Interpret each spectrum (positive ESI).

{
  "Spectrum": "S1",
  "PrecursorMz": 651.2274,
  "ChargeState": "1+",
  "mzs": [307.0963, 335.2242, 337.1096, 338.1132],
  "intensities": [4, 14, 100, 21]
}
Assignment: The ion is C36H36NaO10+. Estimated probability 0.98. Retention time: 335 s.

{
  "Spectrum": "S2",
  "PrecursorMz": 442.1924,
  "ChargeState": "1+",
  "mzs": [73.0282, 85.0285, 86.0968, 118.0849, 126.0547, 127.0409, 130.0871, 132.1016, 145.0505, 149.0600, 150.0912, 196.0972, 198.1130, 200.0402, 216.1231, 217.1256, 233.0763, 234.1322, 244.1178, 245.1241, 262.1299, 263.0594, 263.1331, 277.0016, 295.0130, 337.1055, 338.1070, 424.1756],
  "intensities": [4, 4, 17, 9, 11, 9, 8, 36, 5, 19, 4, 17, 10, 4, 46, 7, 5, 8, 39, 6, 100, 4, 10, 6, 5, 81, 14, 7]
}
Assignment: C17H32NO12+; most likely C17H31NO12 as [M+H]+. No structure assigned. Estimated probability 0.98. Retention time: 21 s.
Peak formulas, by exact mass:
- m/z 262.1299 C11H20NO6+
- m/z 244.1178 C11H18NO5+
- m/z 216.1231 C10H18NO4+
- m/z 200.0402 C4H10NO8+
- m/z 198.1130 C10H16NO3+
- m/z 196.0972 C10H14NO3+
- m/z 150.0912 C9H12NO+
- m/z 149.0600 C9H9O2+
- m/z 145.0505 C6H9O4+
- m/z 132.1016 C6H14NO2+
- m/z 130.0871 C6H12NO2+
- m/z 126.0547 C6H8NO2+
- m/z 86.0968 C5H12N+
- m/z 85.0285 C4H5O2+
- m/z 73.0282 C3H5O2+

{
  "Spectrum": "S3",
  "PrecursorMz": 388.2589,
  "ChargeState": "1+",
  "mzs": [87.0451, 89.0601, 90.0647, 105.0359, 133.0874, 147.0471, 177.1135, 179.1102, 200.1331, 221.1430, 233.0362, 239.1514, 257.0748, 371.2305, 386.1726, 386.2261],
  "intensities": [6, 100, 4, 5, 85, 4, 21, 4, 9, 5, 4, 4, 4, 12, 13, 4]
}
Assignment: [M+NH4]+ of C16H34O9: Octaethylene glycol, OCCOCCOCCOCCOCCOCCOCCOCCO. Estimated probability 0.91. Retention time: 170 s.
Peak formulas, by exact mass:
- m/z 371.2305 C16H35O9+ loss of NH3
- m/z 177.1135 C8H17O4+ (piece *CCOCCOCCOCCO)
- m/z 133.0874 C6H13O3+ (piece *CCOCCOCCO)
- m/z 89.0601 C4H9O2+ (piece *CCOCCO)
- m/z 87.0451 C4H7O2+
Possible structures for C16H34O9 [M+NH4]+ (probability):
- Octaethylene glycol, OCCOCCOCCOCCOCCOCCOCCOCCO 0.91
- other 0.09

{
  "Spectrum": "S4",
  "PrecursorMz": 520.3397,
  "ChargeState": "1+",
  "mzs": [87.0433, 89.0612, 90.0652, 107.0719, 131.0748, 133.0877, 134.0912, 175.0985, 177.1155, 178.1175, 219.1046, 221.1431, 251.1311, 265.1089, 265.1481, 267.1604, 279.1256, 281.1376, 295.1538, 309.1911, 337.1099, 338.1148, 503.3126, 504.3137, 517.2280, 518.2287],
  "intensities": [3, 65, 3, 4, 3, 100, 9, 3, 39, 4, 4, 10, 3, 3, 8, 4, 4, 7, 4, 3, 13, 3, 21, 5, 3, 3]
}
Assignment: The ion is C22H50NO12+. Estimated probability 0.97. Retention time: 193 s.
Peak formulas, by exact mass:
- m/z 281.1376 C15H21O5+
- m/z 267.1604 C15H23O4+
- m/z 177.1155 C11H15NO+•
- m/z 133.0877 C6H13O3+
- m/z 107.0719 C4H11O3+
- m/z 89.0612 C4H9O2+

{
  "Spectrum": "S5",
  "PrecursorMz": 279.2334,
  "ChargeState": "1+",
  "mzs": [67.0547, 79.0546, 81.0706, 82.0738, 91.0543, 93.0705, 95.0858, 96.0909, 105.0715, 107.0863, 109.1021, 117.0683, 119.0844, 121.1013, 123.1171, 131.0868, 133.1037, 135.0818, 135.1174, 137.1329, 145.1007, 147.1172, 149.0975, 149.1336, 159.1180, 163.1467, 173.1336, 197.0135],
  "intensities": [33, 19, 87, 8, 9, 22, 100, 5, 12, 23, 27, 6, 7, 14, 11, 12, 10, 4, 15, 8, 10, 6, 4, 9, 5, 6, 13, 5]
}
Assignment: [M+H]+ of FA 18:3, C18H30O2; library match, given at the level the spectrum supports. Retention time: 393 s.
Peak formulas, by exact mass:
- m/z 149.1336 C11H17+
- m/z 149.0975 C10H13O+
- m/z 147.1172 C11H15+
- m/z 145.1007 C11H13+
- m/z 137.1329 C10H17+
- m/z 135.1174 C10H15+
- m/z 131.0868 C10H11+
- m/z 123.1171 C9H15+
- m/z 121.1013 C9H13+
- m/z 109.1021 C8H13+
- m/z 107.0863 C8H11+
- m/z 105.0715 C8H9+
- m/z 95.0858 C7H11+
- m/z 93.0705 C7H9+
- m/z 91.0543 C7H7+
- m/z 81.0706 C6H9+
- m/z 79.0546 C6H7+
- m/z 67.0547 C5H7+

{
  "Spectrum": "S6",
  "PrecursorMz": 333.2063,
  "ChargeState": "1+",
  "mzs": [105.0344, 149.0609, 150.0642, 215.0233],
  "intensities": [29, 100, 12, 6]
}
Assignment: The ion is C20H29O4+. Possibly formed in the source. Estimated probability 0.92. Retention time: 379 s.
Peak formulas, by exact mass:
- m/z 149.0609 C9H9O2+
- m/z 105.0344 C7H5O+

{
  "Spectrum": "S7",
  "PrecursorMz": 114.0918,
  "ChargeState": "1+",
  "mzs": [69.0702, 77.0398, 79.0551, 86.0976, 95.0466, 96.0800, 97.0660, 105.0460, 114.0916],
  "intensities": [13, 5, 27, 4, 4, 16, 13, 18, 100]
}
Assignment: The ion is C6H12NO+. Estimated probability 1.00. Retention time: 61 s.
Peak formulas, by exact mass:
- m/z 114.0916 precursor
- m/z 97.0660 C6H9O+ loss of NH3
- m/z 96.0800 C6H10N+ loss of H2O
- m/z 86.0976 C5H12N+ loss of CO
- m/z 79.0551 C6H7+ loss of H2O + NH3
- m/z 69.0702 C5H9+ loss of CH3NO

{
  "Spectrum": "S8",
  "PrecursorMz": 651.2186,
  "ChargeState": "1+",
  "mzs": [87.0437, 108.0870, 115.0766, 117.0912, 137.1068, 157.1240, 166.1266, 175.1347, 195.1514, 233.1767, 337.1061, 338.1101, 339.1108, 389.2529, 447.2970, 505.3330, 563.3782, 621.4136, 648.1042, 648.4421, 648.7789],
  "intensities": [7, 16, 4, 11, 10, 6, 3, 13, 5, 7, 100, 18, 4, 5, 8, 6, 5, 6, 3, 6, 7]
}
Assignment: The ion is C36H36NaO10+. Estimated probability 0.96. Retention time: 676 s.
Peak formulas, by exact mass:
- m/z 233.1767 C12H25O4+
- m/z 175.1347 C9H19O3+
- m/z 157.1240 C9H17O2+
- m/z 117.0912 C6H13O2+
- m/z 115.0766 C6H11O2+
- m/z 87.0437 C4H7O2+

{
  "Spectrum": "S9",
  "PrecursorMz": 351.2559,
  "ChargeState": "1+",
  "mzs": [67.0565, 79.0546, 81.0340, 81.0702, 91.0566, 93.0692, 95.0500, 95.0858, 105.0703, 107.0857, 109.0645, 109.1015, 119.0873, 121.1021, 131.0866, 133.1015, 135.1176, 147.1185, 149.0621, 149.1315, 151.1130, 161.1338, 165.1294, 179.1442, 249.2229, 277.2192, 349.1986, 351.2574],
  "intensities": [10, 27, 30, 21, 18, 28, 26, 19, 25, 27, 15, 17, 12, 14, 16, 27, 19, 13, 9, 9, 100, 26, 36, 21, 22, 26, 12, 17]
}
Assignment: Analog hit: FA 18:3;O | [M+H]+ | delta +56.0262 | +C3H4O. Likely C21H34O4, observed as [M+H]+. The link is tentative. Retention time: 380 s.
Peak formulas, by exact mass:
- m/z 351.2574 precursor
- m/z 277.2192 C18H29O2+ loss of C3H6O2
- m/z 249.2229 C17H29O+
- m/z 179.1442 C12H19O+
- m/z 165.1294 C11H17O+
- m/z 161.1338 C12H17+
- m/z 151.1130 C10H15O+
- m/z 147.1185 C11H15+
- m/z 135.1176 C10H15+
- m/z 133.1015 C10H13+
- m/z 131.0866 C10H11+
- m/z 121.1021 C9H13+
- m/z 119.0873 C9H11+
- m/z 109.1015 C8H13+
- m/z 109.0645 C7H9O+
- m/z 107.0857 C8H11+
- m/z 105.0703 C8H9+
- m/z 95.0858 C7H11+
- m/z 95.0500 C6H7O+
- m/z 93.0692 C7H9+
- m/z 81.0702 C6H9+
- m/z 81.0340 C5H5O+
- m/z 79.0546 C6H7+

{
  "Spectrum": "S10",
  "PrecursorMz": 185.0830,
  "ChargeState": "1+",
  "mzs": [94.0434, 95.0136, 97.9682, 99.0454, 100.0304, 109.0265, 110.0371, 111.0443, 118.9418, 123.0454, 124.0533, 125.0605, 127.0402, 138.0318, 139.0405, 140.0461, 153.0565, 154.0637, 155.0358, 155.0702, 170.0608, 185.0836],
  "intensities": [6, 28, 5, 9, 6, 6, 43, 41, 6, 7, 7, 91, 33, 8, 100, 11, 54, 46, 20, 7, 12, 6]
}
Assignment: The ion is C9H13O4+. Class: Phenols. Estimated probability 1.00. Retention time: 151 s.
Peak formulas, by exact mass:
- m/z 185.0836 precursor
- m/z 155.0702 C8H11O3+ loss of CH2O
- m/z 155.0358 C7H7O4+ loss of C2H6
- m/z 154.0637 C8H10O3+•
- m/z 153.0565 C8H9O3+ loss of CH4O
- m/z 139.0405 C7H7O3+ loss of C2H6O
- m/z 127.0402 C6H7O3+ loss of C3H6O
- m/z 125.0605 C7H9O2+ loss of C2H4O2
- m/z 123.0454 C7H7O2+ loss of C2H6O2
- m/z 111.0443 C6H7O2+ loss of C3H6O2
- m/z 110.0371 C6H6O2+•
- m/z 99.0454 C5H7O2+ loss of C4H6O2
- m/z 95.0136 C5H3O2+ loss of C4H10O2

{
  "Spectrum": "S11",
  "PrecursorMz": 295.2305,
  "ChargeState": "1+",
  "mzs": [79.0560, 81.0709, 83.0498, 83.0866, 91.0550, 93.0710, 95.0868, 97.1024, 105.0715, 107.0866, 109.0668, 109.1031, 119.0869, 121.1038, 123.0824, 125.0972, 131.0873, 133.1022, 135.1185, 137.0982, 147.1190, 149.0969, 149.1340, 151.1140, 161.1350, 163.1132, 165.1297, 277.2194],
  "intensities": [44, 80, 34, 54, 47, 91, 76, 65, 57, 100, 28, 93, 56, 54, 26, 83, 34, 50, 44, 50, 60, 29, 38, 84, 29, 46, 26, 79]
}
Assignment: The ion is C18H31O3+. Estimated probability 1.00. Retention time: 351 s.
Peak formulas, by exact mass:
- m/z 277.2194 C18H29O2+ loss of H2O
- m/z 163.1132 C11H15O+
- m/z 149.1340 C11H17+
- m/z 149.0969 C10H13O+
- m/z 135.1185 C10H15+
- m/z 133.1022 C10H13+
- m/z 131.0873 C10H11+
- m/z 125.0972 C8H13O+
- m/z 119.0869 C9H11+
- m/z 107.0866 C8H11+
- m/z 105.0715 C8H9+
- m/z 97.1024 C7H13+
- m/z 95.0868 C7H11+
- m/z 93.0710 C7H9+
- m/z 91.0550 C7H7+
- m/z 83.0866 C6H11+
- m/z 83.0498 C5H7O+
- m/z 81.0709 C6H9+

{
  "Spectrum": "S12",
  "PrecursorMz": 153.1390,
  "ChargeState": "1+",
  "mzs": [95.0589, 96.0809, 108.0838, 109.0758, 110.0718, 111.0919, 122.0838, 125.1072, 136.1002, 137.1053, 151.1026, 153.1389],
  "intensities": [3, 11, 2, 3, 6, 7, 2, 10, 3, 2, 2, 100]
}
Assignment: The ion is C9H17N2+. Class: Azepanes. Estimated probability 0.98. Retention time: 733 s.
Peak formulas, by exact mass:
- m/z 153.1389 precursor
- m/z 125.1072 C7H13N2+ loss of C2H4
- m/z 111.0919 C6H11N2+ loss of C3H6
- m/z 109.0758 C6H9N2+ loss of C3H8
- m/z 96.0809 C6H10N+ loss of C3H7N

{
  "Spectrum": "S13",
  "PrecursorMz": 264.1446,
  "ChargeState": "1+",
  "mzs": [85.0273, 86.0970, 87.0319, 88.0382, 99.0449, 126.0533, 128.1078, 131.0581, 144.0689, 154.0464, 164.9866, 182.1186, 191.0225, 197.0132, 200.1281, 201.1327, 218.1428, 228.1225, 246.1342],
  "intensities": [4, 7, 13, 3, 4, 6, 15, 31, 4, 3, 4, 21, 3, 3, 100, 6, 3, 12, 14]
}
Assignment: C11H22NO6+; most likely C11H21NO6 as [M+H]+. No structure assigned. Estimated probability 0.97. Retention time: 27 s.
Peak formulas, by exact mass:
- m/z 246.1342 C11H20NO5+ loss of H2O
- m/z 228.1225 C11H18NO4+ loss of 2 H2O
- m/z 200.1281 C10H18NO3+ loss of CH2O2 + H2O
- m/z 182.1186 C10H16NO2+ loss of CH6O4
- m/z 128.1078 C7H14NO+
- m/z 86.0970 C5H12N+
Possible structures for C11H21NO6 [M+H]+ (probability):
- CC(C)CC(NCC(=O)C(O)C(O)CO)C(=O)O 0.19
- CC(C)CC(NCC1(O)OCC(O)C1O)C(=O)O (in silico) 0.16
- other 0.65

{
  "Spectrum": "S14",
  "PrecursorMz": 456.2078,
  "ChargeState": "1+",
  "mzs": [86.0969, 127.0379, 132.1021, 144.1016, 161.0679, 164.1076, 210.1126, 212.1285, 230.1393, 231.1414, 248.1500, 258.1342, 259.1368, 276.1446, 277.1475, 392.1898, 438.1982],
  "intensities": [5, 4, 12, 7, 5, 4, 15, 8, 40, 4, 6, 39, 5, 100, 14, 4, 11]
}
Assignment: C18H34NO12+; most likely C18H33NO12 as [M+H]+. No structure assigned. Estimated probability 0.98. Retention time: 24 s.
Peak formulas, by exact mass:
- m/z 438.1982 C18H32NO11+ loss of H2O
- m/z 276.1446 C12H22NO6+
- m/z 258.1342 C12H20NO5+
- m/z 248.1500 C11H22NO5+
- m/z 230.1393 C11H20NO4+
- m/z 212.1285 C11H18NO3+
- m/z 210.1126 C11H16NO3+
- m/z 144.1016 C7H14NO2+
- m/z 132.1021 C6H14NO2+
- m/z 86.0969 C5H12N+
Possible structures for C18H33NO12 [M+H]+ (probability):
- CC(C)CC(NCC1(O)OCC(O)C(OC2OC(CO)C(O)C(O)C2O)C1O)C(=O)O 0.23
- CC(C)CC(NCC1(O)OC(CO)C(OC2OC(CO)C(O)C(O)C2O)C1O)C(=O)O 0.13
- other 0.64

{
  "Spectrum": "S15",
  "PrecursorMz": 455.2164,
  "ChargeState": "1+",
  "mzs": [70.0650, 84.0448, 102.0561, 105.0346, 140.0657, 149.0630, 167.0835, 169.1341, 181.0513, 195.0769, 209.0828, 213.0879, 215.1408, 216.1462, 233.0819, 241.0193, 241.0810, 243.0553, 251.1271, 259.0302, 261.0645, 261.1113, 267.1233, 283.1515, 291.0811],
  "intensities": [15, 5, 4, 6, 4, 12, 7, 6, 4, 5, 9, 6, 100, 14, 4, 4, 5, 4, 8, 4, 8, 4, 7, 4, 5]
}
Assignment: C20H31N4O8+; most likely C20H30N4O8 as [M+H]+. No structure assigned. Class: Polypeptides. Estimated probability 0.94. Retention time: 139 s.
Peak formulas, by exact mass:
- m/z 283.1515 C10H23N2O7+
- m/z 267.1233 C14H19O5+
- m/z 259.0302 C7H7N4O7+
- m/z 215.1408 C10H19N2O3+
- m/z 213.0879 C9H13N2O4+
- m/z 195.0769 C9H11N2O3+
- m/z 169.1341 C9H17N2O+
- m/z 167.0835 C8H11N2O2+
- m/z 105.0346 C7H5O+
- m/z 84.0448 C4H6NO+
- m/z 70.0650 C4H8N+
Possible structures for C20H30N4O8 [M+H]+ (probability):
- CC(C)C(NC(=O)C1CCCN1C(=O)C(CCC(=O)O)NC(=O)C1CCC(=O)N1)C(=O)O (in silico) 0.22
- other 0.78

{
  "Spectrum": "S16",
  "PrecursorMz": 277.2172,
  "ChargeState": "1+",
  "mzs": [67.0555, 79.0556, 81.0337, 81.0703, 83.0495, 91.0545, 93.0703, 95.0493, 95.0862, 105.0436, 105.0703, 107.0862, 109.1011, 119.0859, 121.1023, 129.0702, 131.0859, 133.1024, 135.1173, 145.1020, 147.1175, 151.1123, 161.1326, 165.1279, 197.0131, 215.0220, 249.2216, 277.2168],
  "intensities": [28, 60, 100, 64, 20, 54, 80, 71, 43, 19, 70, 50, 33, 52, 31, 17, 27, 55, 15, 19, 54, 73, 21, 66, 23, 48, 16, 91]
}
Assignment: The ion is C18H29O2+. Estimated probability 1.00. Retention time: 407 s.
Peak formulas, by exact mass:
- m/z 277.2168 precursor
- m/z 249.2216 C17H29O+ loss of CO
- m/z 165.1279 C11H17O+
- m/z 161.1326 C12H17+
- m/z 151.1123 C10H15O+
- m/z 147.1175 C11H15+
- m/z 145.1020 C11H13+
- m/z 135.1173 C10H15+
- m/z 133.1024 C10H13+
- m/z 131.0859 C10H11+
- m/z 129.0702 C10H9+
- m/z 121.1023 C9H13+
- m/z 119.0859 C9H11+
- m/z 109.1011 C8H13+
- m/z 107.0862 C8H11+
- m/z 105.0703 C8H9+
- m/z 95.0862 C7H11+
- m/z 95.0493 C6H7O+
- m/z 93.0703 C7H9+
- m/z 91.0545 C7H7+
- m/z 83.0495 C5H7O+
- m/z 81.0703 C6H9+
- m/z 81.0337 C5H5O+
- m/z 79.0556 C6H7+
- m/z 67.0555 C5H7+

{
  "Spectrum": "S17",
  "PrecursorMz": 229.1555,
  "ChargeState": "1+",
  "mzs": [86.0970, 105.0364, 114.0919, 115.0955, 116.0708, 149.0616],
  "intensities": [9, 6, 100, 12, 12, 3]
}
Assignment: C11H21N2O3+; most likely C11H20N2O3 as [M+H]+. No structure assigned. Estimated probability 0.96. Retention time: 69 s.
Peak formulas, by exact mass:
- m/z 116.0708 C5H10NO2+
- m/z 114.0919 C6H12NO+
- m/z 86.0970 C5H12N+

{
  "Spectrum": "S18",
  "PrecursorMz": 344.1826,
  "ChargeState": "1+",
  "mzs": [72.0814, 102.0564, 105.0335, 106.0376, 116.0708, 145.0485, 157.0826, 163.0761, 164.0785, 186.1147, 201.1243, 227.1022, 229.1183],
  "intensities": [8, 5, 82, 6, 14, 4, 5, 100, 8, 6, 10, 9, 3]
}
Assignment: C15H26N3O6+; most likely C15H25N3O6 as [M+H]+. No structure assigned. Estimated probability 0.98. Retention time: 37 s.
Peak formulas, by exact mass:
- m/z 227.1022 C10H15N2O4+
- m/z 201.1243 C9H17N2O3+
- m/z 186.1147 C9H16NO3+
- m/z 163.0761 C10H11O2+
- m/z 116.0708 C5H10NO2+
- m/z 105.0335 C7H5O+
- m/z 102.0564 C4H8NO2+
- m/z 72.0814 C4H10N+
Possible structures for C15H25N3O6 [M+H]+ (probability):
- Glu-Val-Pro, CC(C)C(NC(=O)C(N)CCC(=O)O)C(=O)N1CCCC1C(=O)O 0.48
- other 0.52

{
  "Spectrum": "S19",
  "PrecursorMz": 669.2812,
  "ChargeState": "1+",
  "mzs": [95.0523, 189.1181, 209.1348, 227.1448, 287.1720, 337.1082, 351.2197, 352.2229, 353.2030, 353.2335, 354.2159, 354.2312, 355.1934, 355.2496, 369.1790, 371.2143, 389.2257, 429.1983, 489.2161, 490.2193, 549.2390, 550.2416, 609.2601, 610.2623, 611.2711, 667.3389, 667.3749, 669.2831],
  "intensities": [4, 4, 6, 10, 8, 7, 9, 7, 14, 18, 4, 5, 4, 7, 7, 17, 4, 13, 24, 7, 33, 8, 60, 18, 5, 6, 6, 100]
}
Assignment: Level 4: C36H39F3N2O7 | [M+H]+. Retention time: 325 s.
Peak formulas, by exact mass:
- m/z 669.2831 precursor
- m/z 609.2601 C34H36F3N2O5+ loss of C2H4O2

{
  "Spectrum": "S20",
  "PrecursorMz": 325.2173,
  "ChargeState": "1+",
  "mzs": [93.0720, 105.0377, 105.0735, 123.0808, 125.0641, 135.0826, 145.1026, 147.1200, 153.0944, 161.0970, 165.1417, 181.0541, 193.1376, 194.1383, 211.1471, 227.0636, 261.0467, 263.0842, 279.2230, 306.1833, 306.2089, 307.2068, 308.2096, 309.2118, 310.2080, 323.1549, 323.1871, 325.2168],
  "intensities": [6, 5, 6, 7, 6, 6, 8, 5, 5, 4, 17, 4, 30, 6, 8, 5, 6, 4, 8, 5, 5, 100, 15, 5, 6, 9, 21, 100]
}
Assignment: The ion is C22H29O2+. Estimated probability 0.92. Retention time: 216 s.
Peak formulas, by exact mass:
- m/z 325.2168 precursor
- m/z 307.2068 C22H27O+ loss of H2O
- m/z 161.0970 C11H13O+
- m/z 145.1026 C11H13+
- m/z 123.0808 C8H11O+
Possible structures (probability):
- megestrol, CC(=O)C1(O)CCC2C3C=C(C)C4=CC(=O)CCC4(C)C3CCC21C as [M+H-H2O]+ 0.12
- CCC12CCC3C4CCC(=O)C=C4C=CC3C1CCC21C=CCO1 as [M+H]+ 0.04
- CC1c2ccc(C(O)c3ccc(CO)cc3)cc2C(C)(C)C1(C)C as [M+H]+ 0.03
- other 0.81

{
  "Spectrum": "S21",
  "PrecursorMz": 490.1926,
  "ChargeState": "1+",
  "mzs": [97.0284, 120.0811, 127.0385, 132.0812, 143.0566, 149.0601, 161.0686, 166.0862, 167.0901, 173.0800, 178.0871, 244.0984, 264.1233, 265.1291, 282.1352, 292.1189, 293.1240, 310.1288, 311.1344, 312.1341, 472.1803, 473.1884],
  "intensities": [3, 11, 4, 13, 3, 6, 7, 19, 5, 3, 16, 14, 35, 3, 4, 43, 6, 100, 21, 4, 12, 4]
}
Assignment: C21H32NO12+; most likely C21H31NO12 as [M+H]+. No structure assigned. Estimated probability 0.99. Retention time: 30 s.
Peak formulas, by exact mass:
- m/z 472.1803 C21H30NO11+ loss of H2O
- m/z 310.1288 C15H20NO6+
- m/z 292.1189 C15H18NO5+
- m/z 282.1352 C14H20NO5+
- m/z 264.1233 C14H18NO4+
- m/z 244.0984 C14H14NO3+
- m/z 178.0871 C10H12NO2+
- m/z 166.0862 C9H12NO2+
- m/z 149.0601 C9H9O2+
- m/z 132.0812 C9H10N+
- m/z 120.0811 C8H10N+
Possible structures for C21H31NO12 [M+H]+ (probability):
- O=C(O)C(Cc1ccccc1)NCC1(O)OCC(O)C(OC2OC(CO)C(O)C(O)C2O)C1O 0.24
- O=C(O)C(Cc1ccccc1)NCC1(O)OC(CO)C(OC2OC(CO)C(O)C(O)C2O)C1O (in silico) 0.06
- other 0.70

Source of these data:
Species: Homo sapiens
MS platform: maXis
Preparation in this study: Samples extracted with ethanol; C18 reversed-phase UPLC on a Bruker maXis Impact QTOF, positive polarity LC-MS/MS.
Method: C18 RP-UPLC maXis Impact positive mode
Clinical group: healthy late preterm infant
Material: oral cavity swab
Keywords: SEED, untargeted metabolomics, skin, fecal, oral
